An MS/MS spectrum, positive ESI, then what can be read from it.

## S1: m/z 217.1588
81.0701=1
93.0699=1
115.0542=2
117.0699=1
119.0854=1
121.1012=3
128.0621=5
129.0699=37 C10H9+ (C5H12O lost)
131.0855=1
139.1118=3
141.0699=32
142.0779=1
143.0856=100 C11H11+ (C4H10O lost)
157.0657=2
157.1013=29 C12H13+ (C3H8O lost)
159.1170=4
167.0857=45
171.1169=2
173.1326=2
185.0962=67
199.1119=1
199.1483=2
217.1591=3 C15H21O+ precursor
What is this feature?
Ion formula C15H21O+; adduct and structure open. Confidence 1.00. RT = 490 s

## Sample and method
Source given for the study: environmental samples
Acquired on: Q Exactive
Study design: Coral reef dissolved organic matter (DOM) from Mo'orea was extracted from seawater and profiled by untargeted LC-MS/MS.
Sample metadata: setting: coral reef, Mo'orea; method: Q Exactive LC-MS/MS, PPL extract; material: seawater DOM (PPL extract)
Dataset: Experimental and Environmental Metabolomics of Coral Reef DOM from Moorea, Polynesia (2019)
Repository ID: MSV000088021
